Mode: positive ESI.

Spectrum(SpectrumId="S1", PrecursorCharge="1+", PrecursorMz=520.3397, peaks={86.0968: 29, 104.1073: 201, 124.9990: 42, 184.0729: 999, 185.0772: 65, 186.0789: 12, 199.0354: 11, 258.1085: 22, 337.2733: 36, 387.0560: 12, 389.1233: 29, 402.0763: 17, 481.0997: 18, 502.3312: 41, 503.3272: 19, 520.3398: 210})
Level 3: LPC 18:2 | C26H50NO7P | [M+H]+. Eluted at 6.8 min.
Peak formulas, by exact mass: 104.1073 C5H14NO+; 124.9990 C2H6O4P+; 184.0729 C5H15NO4P+; 520.3398 C26H51NO7P+ (precursor)

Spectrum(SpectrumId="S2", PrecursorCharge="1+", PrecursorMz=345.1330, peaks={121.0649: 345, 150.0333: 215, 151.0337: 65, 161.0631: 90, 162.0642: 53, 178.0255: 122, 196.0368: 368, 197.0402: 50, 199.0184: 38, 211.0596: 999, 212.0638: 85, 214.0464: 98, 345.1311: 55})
Likely formula C19H20O6 ([M+H]+, ion C19H21O6+). Likely class: Linear 1,3-diarylpropanoids. Eluted at 6.7 min.
Structure candidates for C19H20O6 [M+H]+, most likely first: COc1ccc(C2CC(=O)c3c(cc(OC)c(OC)c3OC)O2)cc1 (30%); COc1ccc(C=CC(=O)c2c(OC)cc(OC)c(OC)c2O)cc1 (3%); COc1ccc(C=CC(=O)c2c(O)cc(OC)c(OC)c2OC)cc1 (3%); something else (64%)
Peak formulas, by exact mass: 121.0649 C8H9O+; 178.0255 C9H6O4+•; 196.0368 C9H8O5+•; 211.0596 C10H11O5+ loss of C9H10O; 345.1311 C19H21O6+ (precursor)

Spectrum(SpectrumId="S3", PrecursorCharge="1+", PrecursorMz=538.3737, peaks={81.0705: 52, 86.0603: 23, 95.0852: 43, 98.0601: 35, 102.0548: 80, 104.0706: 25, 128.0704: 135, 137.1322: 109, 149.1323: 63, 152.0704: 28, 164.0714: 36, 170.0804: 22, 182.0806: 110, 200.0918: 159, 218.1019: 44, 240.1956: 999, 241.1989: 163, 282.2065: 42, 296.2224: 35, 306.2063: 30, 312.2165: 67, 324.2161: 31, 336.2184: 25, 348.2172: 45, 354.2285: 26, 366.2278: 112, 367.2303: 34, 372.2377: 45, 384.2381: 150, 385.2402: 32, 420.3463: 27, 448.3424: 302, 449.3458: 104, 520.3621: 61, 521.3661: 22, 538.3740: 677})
Ion formula probably C30H52NO7+. Eluted at 7.7 min.
Peak formulas, by exact mass: 81.0705 C6H9+; 95.0852 C7H11+; 102.0548 C4H8NO2+; 128.0704 C6H10NO2+; 137.1322 C10H17+; 149.1323 C11H17+; 182.0806 C9H12NO3+; 200.0918 C9H14NO4+; 218.1019 C9H16NO5+; 240.1956 C14H26NO2+; 282.2065 C16H28NO3+; 312.2165 C17H30NO4+; 348.2172 C20H30NO4+ loss of C10H22O3; 366.2278 C20H32NO5+ loss of C10H20O2; 372.2377 C19H34NO6+ loss of C11H18O; 384.2381 C20H34NO6+ loss of C10H18O; 448.3424 C27H46NO4+ loss of C3H6O3; 520.3621 C30H50NO6+ loss of H2O; 538.3740 C30H52NO7+ (precursor)

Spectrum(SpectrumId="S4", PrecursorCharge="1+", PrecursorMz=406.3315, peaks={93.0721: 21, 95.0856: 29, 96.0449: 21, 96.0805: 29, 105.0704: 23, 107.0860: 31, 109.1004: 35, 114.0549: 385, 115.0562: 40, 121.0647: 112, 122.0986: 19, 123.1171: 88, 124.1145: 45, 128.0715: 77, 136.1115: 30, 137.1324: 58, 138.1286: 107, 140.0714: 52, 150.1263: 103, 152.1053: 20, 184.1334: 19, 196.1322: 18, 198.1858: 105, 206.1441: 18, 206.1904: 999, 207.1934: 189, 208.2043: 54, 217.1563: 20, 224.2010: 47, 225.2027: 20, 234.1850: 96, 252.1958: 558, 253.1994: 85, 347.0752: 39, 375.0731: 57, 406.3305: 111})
Composition C25H44NO3+; not identified further. Eluted at 7.0 min.
Peak formulas, by exact mass: 114.0549 C5H8NO2+; 121.0647 C8H9O+; 123.1171 C9H15+; 137.1324 C10H17+; 140.0714 C7H10NO2+; 198.1858 C12H24NO+; 206.1904 C14H24N+; 224.2010 C14H26NO+ loss of C11H18O2; 234.1850 C15H24NO+ loss of C10H20O2; 252.1958 C15H26NO2+ loss of C10H18O; 406.3305 C25H44NO3+ (precursor)

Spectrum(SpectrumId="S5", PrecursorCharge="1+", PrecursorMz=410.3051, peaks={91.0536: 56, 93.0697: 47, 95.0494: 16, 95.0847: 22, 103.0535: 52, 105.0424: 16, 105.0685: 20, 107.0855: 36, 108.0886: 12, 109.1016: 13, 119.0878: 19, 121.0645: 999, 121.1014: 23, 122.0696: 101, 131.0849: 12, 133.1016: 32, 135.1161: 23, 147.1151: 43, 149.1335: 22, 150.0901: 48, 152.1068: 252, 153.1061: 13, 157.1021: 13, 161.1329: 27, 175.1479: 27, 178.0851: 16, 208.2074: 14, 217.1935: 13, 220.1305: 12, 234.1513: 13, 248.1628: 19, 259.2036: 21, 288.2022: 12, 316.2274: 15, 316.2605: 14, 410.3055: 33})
Likely formula C27H39NO2 ([M+H]+, ion C27H40NO2+). Eluted at 8.1 min.
Peak formulas, by exact mass: 91.0536 C7H7+; 93.0697 C7H9+; 103.0535 C8H7+; 121.0645 C8H9O+; 152.1068 C9H14NO+; 410.3055 C27H40NO2+ (precursor)

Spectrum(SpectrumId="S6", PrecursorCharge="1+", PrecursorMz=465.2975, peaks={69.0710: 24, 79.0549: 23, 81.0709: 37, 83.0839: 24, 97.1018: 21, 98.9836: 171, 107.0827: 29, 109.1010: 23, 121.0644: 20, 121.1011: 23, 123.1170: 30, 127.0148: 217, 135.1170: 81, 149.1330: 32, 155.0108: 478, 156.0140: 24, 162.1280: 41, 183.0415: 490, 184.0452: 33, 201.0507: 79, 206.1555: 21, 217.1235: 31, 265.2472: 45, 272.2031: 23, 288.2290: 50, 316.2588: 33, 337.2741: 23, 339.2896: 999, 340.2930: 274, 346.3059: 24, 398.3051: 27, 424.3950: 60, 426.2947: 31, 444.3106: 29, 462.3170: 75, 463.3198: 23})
Likely formula C23H45O7P ([M+H]+, ion C23H46O7P+). Eluted at 8.0 min.
Structure candidates for C23H45O7P [M+H]+, most likely first: CCCCCCCCC=CCCCCCCCC(=O)OCC(O)COP(=O)(O)OCC (48%); CCCCCCCCC=CCCCCCCCC(=O)OCC(O)COP(=O)(OC)OC (19%); something else (33%)
Peak formulas, by exact mass: 98.9836 H4O4P+; 127.0148 C2H8O4P+; 135.1170 C10H15+; 155.0108 C3H8O5P+; 183.0415 C5H12O5P+; 339.2896 C21H39O3+ loss of C2H7O4P

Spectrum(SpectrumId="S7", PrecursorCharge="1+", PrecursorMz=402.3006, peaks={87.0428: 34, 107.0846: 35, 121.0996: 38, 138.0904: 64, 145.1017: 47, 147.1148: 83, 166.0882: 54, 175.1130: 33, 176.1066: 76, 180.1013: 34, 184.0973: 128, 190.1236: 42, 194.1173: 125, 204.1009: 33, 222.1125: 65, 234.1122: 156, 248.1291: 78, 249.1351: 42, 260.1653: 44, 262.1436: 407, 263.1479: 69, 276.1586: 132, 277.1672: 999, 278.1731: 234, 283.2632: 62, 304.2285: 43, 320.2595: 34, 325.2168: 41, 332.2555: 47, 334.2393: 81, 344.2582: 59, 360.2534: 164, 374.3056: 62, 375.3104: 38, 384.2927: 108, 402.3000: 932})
Ion formula probably C25H40NO3+. Eluted at 7.4 min.
Peak formulas, by exact mass: 138.0904 C8H12NO+; 145.1017 C11H13+; 176.1066 C11H14NO+; 184.0973 C9H14NO3+; 194.1173 C11H16NO2+; 222.1125 C12H16NO3+ loss of C13H24; 234.1122 C13H16NO3+ loss of C12H24; 262.1436 C15H20NO3+ loss of C10H20; 276.1586 C16H22NO3+ loss of C9H18; 277.1672 C16H23NO3+•; 283.2632 C18H35O2+ loss of C7H5NO; 325.2168 C22H29O2+ loss of C3H11NO; 344.2582 C22H34NO2+ loss of C3H6O; 360.2534 C22H34NO3+ loss of C3H6; 374.3056 C24H40NO2+ loss of CO; 402.3000 C25H40NO3+ (precursor)

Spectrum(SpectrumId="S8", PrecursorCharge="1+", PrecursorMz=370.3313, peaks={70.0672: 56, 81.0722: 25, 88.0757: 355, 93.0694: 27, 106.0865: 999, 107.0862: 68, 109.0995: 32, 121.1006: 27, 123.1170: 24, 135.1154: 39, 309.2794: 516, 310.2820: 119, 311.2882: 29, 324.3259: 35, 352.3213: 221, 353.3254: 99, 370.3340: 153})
Tentative: FA 18:1 amide of diethanolamine (C22H43NO3, [M+H]+). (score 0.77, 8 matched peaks). Eluted at 8.0 min.
Peak formulas, by exact mass: 88.0757 C4H10NO+; 106.0865 C4H12NO2+; 107.0862 C8H11+; 309.2794 C20H37O2+ loss of C2H7NO; 352.3213 C22H42NO2+ loss of H2O; 370.3340 C22H44NO3+ (precursor)

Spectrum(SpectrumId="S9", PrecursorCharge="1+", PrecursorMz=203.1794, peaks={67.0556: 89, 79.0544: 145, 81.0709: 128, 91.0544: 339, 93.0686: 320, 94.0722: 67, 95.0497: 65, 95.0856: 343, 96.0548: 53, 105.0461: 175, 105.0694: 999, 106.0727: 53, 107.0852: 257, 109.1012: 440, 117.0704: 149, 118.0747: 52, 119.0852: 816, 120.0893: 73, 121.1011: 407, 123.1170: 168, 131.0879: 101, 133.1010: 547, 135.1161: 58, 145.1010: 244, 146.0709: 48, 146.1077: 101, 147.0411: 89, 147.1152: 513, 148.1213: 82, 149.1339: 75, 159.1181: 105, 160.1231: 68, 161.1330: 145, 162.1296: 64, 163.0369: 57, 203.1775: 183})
Composition C15H23+; not identified further. Eluted at 7.2 min.
Peak formulas, by exact mass: 79.0544 C6H7+ loss of C9H16; 91.0544 C7H7+ loss of C8H16; 95.0856 C7H11+ loss of C8H12; 105.0694 C8H9+ loss of C7H14; 107.0852 C8H11+ loss of C7H12; 109.1012 C8H13+ loss of C7H10; 117.0704 C9H9+ loss of C6H14; 119.0852 C9H11+ loss of C6H12; 121.1011 C9H13+ loss of C6H10; 123.1170 C9H15+ loss of C6H8; 133.1010 C10H13+ loss of C5H10; 135.1161 C10H15+ loss of C5H8; 145.1010 C11H13+ loss of C4H10; 161.1330 C12H17+ loss of C3H6; 203.1775 C15H23+ (precursor)

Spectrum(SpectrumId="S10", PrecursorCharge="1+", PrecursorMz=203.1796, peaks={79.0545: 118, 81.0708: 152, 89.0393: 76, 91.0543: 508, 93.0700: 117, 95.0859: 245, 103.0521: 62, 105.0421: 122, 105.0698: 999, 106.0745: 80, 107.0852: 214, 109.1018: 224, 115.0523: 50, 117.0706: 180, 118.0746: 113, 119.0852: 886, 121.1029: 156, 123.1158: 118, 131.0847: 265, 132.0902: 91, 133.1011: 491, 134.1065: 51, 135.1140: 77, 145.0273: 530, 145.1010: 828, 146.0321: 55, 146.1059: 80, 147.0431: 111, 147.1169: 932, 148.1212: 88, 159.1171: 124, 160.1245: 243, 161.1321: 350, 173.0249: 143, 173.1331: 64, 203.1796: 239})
Composition C15H23+; not identified further. Eluted at 6.9 min.
Peak formulas, by exact mass: 79.0545 C6H7+ loss of C9H16; 89.0393 C7H5+ loss of C8H18; 91.0543 C7H7+ loss of C8H16; 93.0700 C7H9+ loss of C8H14; 95.0859 C7H11+ loss of C8H12; 105.0698 C8H9+ loss of C7H14; 107.0852 C8H11+ loss of C7H12; 109.1018 C8H13+ loss of C7H10; 117.0706 C9H9+ loss of C6H14; 119.0852 C9H11+ loss of C6H12; 123.1158 C9H15+ loss of C6H8; 131.0847 C10H11+ loss of C5H12; 133.1011 C10H13+ loss of C5H10; 145.1010 C11H13+ loss of C4H10; 147.1169 C11H15+ loss of C4H8; 159.1171 C12H15+ loss of C3H8; 160.1245 C12H16+•; 161.1321 C12H17+ loss of C3H6; 173.1331 C13H17+ loss of C2H6; 203.1796 C15H23+ (precursor)

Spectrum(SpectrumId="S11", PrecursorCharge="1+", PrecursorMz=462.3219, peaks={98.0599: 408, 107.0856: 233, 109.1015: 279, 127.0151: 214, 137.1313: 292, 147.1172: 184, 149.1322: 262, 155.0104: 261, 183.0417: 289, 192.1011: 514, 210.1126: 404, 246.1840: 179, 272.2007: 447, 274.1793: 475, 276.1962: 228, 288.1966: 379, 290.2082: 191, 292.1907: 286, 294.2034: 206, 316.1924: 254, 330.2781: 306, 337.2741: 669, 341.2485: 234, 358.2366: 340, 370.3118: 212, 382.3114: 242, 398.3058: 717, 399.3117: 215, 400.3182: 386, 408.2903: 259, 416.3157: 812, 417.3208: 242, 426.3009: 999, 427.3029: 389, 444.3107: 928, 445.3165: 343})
Composition C27H44NO5+; not identified further. Eluted at 7.6 min.
Peak formulas, by exact mass: 98.0599 C5H8NO+; 107.0856 C8H11+; 109.1015 C8H13+; 137.1313 C10H17+; 147.1172 C11H15+; 149.1322 C11H17+; 192.1011 C11H14NO2+; 210.1126 C11H16NO3+; 246.1840 C16H24NO+; 272.2007 C18H26NO+ loss of C9H18O4; 274.1793 C17H24NO2+ loss of C10H20O3; 276.1962 C17H26NO2+ loss of C10H18O3; 292.1907 C17H26NO3+ loss of C10H18O2; 330.2781 C22H36NO+ loss of C5H8O4; 337.2741 C21H37O3+ loss of C6H7NO2; 358.2366 C22H32NO3+ loss of C5H12O2; 382.3114 C26H40NO+ loss of CH4O4; 398.3058 C26H40NO2+ loss of CH2O2 + H2O; 408.2903 C27H38NO2+ loss of 3 H2O; 416.3157 C26H42NO3+ loss of CH2O2; 426.3009 C27H40NO3+ loss of 2 H2O; 444.3107 C27H42NO4+ loss of H2O

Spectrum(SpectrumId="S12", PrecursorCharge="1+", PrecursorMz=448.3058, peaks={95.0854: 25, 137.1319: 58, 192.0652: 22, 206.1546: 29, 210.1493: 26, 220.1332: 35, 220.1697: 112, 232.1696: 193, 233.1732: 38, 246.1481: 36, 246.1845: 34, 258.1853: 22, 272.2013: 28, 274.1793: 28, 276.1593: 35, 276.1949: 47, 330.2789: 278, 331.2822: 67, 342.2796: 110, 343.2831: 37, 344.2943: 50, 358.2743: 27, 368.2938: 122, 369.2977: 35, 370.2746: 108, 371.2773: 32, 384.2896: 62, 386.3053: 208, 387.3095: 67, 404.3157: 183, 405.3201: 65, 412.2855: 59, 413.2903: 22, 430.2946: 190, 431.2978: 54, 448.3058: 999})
Composition C26H42NO5+; not identified further. Eluted at 7.1 min.
Peak formulas, by exact mass: 95.0854 C7H11+; 137.1319 C10H17+; 192.0652 C10H10NO3+; 206.1546 C13H20NO+; 210.1493 C12H20NO2+; 220.1332 C13H18NO2+; 220.1697 C14H22NO+; 232.1696 C15H22NO+; 246.1481 C15H20NO2+; 246.1845 C16H24NO+; 258.1853 C17H24NO+ loss of C9H18O4; 272.2013 C18H26NO+ loss of C8H16O4; 274.1793 C17H24NO2+ loss of C9H18O3; 276.1593 C16H22NO3+ loss of C10H20O2; 276.1949 C17H26NO2+ loss of C9H16O3; 330.2789 C22H36NO+ loss of C4H6O4; 342.2796 C23H36NO+ loss of C3H6O4; 344.2943 C23H38NO+ loss of C3H4O4; 358.2743 C23H36NO2+ loss of C3H6O3; 368.2938 C25H38NO+ loss of CH4O4; 370.2746 C24H36NO2+ loss of C2H6O3; 384.2896 C25H38NO2+ loss of CH2O2 + H2O; 386.3053 C25H40NO2+ loss of CH2O3; 404.3157 C25H42NO3+ loss of CO2; 412.2855 C26H38NO3+ loss of 2 H2O; 430.2946 C26H40NO4+ loss of H2O; 448.3058 C26H42NO5+ (precursor)

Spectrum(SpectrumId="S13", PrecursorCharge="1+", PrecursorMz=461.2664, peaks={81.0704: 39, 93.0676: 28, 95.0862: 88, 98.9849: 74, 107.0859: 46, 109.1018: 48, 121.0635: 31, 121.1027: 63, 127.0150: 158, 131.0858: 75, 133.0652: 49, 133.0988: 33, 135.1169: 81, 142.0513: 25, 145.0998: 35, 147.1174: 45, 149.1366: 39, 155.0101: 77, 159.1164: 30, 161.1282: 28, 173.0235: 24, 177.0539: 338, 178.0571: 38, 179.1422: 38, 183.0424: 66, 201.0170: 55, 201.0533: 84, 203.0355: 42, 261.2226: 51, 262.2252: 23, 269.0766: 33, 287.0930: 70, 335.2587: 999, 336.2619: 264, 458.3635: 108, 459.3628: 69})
Likely formula C23H41O7P ([M+H]+, ion C23H42O7P+). Likely class: Glycerophospholipids. Eluted at 7.1 min.
Structure candidates for C23H41O7P [M+H]+, most likely first: CCC=CCC=CCC=CCCCCCCCC(=O)OCC(O)COP(=O)(O)OCC (44%); CCC=CCC=CCC=CCCCCCCCC(=O)OC(CO)COP(=O)(O)OCC (in silico) (4%); something else (52%)
Peak formulas, by exact mass: 95.0862 C7H11+; 98.9849 H4O4P+; 107.0859 C8H11+; 109.1018 C8H13+; 127.0150 C2H8O4P+; 131.0858 C10H11+; 133.0652 C9H9O+; 135.1169 C10H15+; 147.1174 C11H15+; 155.0101 C3H8O5P+; 177.0539 C10H9O3+; 183.0424 C5H12O5P+; 335.2587 C21H35O3+ loss of C2H7O4P

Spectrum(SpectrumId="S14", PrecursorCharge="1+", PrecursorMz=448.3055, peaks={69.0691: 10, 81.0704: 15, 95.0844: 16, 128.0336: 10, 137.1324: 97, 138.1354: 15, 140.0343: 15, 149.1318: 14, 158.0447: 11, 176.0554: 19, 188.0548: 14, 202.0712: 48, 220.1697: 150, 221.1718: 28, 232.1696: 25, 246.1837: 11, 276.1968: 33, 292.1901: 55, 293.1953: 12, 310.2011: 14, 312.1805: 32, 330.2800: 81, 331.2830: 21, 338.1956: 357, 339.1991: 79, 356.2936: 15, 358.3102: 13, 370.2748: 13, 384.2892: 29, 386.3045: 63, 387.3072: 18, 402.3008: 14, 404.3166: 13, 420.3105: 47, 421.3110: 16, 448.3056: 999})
Ion formula probably C26H42NO5+. Eluted at 7.7 min.
Peak formulas, by exact mass: 81.0704 C6H9+; 137.1324 C10H17+; 140.0343 C6H6NO3+; 176.0554 C6H10NO5+; 202.0712 C8H12NO5+; 220.1697 C14H22NO+; 232.1696 C15H22NO+; 292.1901 C17H26NO3+ loss of C9H16O2; 310.2011 C17H28NO4+ loss of C9H14O; 312.1805 C16H26NO5+ loss of C10H16; 330.2800 C22H36NO+ loss of C4H6O4; 338.1956 C18H28NO5+ loss of C8H14; 356.2936 C24H38NO+ loss of C2H4O4; 384.2892 C25H38NO2+ loss of CH2O2 + H2O; 386.3045 C25H40NO2+ loss of CH2O3; 420.3105 C25H42NO4+ loss of CO; 448.3056 C26H42NO5+ (precursor)

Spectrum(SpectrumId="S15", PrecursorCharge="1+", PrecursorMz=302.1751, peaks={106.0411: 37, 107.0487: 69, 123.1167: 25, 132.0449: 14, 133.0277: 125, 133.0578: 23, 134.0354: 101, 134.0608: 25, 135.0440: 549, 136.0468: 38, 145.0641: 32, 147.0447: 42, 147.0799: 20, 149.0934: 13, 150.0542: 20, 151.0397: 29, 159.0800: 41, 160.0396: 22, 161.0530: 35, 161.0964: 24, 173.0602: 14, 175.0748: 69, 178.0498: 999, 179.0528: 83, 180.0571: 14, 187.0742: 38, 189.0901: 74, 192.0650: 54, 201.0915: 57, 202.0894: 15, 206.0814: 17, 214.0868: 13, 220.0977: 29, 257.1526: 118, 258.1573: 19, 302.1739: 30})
Likely formula C18H23NO3 ([M+H]+, ion C18H24NO3+). Likely class: Prenol lipids. Eluted at 6.7 min.
Peak formulas, by exact mass: 107.0487 C7H7O+ loss of C11H17NO2; 133.0277 C8H5O2+ loss of C10H19NO; 134.0354 C8H6O2+•; 135.0440 C8H7O2+ loss of C10H17NO; 147.0447 C9H7O2+ loss of C9H17NO; 159.0800 C11H11O+ loss of C7H13NO2; 175.0748 C11H11O2+ loss of C7H13NO; 178.0498 C9H8NO3+ loss of C9H16; 189.0901 C12H13O2+ loss of C6H11NO; 192.0650 C10H10NO3+ loss of C8H14; 201.0915 C13H13O2+ loss of C5H11NO; 257.1526 C17H21O2+ loss of CH3NO; 302.1739 C18H24NO3+ (precursor)

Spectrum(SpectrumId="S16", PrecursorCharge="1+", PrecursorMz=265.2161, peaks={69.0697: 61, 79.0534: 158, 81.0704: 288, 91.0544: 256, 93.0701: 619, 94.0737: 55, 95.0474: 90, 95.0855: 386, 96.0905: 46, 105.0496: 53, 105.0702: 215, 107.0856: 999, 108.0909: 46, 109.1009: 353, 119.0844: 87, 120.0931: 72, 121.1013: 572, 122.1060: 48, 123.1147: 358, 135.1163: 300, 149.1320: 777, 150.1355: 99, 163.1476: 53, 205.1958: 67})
Composition C17H29O2+; not identified further. Eluted at 7.1 min.
Peak formulas, by exact mass: 69.0697 C5H9+ loss of C12H20O2; 79.0534 C6H7+ loss of C11H22O2; 81.0704 C6H9+ loss of C11H20O2; 91.0544 C7H7+ loss of C10H22O2; 93.0701 C7H9+ loss of C10H20O2; 95.0855 C7H11+ loss of C10H18O2; 105.0702 C8H9+ loss of C9H20O2; 107.0856 C8H11+ loss of C9H18O2; 109.1009 C8H13+ loss of C9H16O2; 121.1013 C9H13+ loss of C8H16O2; 135.1163 C10H15+ loss of C7H14O2; 149.1320 C11H17+ loss of C6H12O2; 163.1476 C12H19+ loss of C5H10O2; 205.1958 C15H25+ loss of C2H4O2

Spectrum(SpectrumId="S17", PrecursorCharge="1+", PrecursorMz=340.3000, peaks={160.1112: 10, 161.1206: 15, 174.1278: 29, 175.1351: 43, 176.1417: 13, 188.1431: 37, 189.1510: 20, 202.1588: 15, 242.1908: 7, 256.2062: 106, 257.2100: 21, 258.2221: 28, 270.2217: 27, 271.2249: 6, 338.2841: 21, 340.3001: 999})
Ion formula probably C24H38N+. Eluted at 6.9 min.
Peak formulas, by exact mass: 160.1112 C11H14N+ loss of C13H24; 161.1206 C11H15N+•; 174.1278 C12H16N+ loss of C12H22; 175.1351 C12H17N+•; 188.1431 C13H18N+ loss of C11H20; 189.1510 C13H19N+•; 202.1588 C14H20N+ loss of C10H18; 242.1908 C17H24N+ loss of C7H14; 256.2062 C18H26N+ loss of C6H12; 258.2221 C18H28N+ loss of C6H10; 270.2217 C19H28N+ loss of C5H10; 340.3001 C24H38N+ (precursor)

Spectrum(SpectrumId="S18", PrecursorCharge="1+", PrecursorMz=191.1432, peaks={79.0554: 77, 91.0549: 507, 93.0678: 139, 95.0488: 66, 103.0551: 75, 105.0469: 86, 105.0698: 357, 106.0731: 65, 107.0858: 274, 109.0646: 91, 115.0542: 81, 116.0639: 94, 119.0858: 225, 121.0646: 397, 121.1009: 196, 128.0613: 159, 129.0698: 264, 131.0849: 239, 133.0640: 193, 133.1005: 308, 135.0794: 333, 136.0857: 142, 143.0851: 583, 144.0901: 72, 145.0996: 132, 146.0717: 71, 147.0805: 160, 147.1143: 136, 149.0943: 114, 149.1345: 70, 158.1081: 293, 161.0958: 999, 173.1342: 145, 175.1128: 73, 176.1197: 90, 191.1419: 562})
Composition C13H19O+; not identified further. Eluted at 6.8 min.
Peak formulas, by exact mass: 91.0549 C7H7+ loss of C6H12O; 95.0488 C6H7O+ loss of C7H12; 103.0551 C8H7+ loss of C5H12O; 105.0698 C8H9+ loss of C5H10O; 107.0858 C8H11+ loss of C5H8O; 109.0646 C7H9O+ loss of C6H10; 119.0858 C9H11+ loss of C4H8O; 121.0646 C8H9O+ loss of C5H10; 121.1009 C9H13+ loss of C4H6O; 129.0698 C10H9+ loss of C3H10O; 131.0849 C10H11+ loss of C3H8O; 133.0640 C9H9O+ loss of C4H10; 133.1005 C10H13+ loss of C3H6O; 135.0794 C9H11O+ loss of C4H8; 143.0851 C11H11+ loss of C2H8O; 147.0805 C10H11O+ loss of C3H8; 158.1081 C12H14+•; 161.0958 C11H13O+ loss of C2H6; 191.1419 C13H19O+ (precursor)

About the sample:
Source given for the study: food metagenome
Mass spectrometer: maXis
This injection: material: polluted grapefruit outer skin, washed, unexposed to air; extract: ethanol; method: dilution 1x
Data set: GFOP - Food - Plate16 fruit/veg
Repository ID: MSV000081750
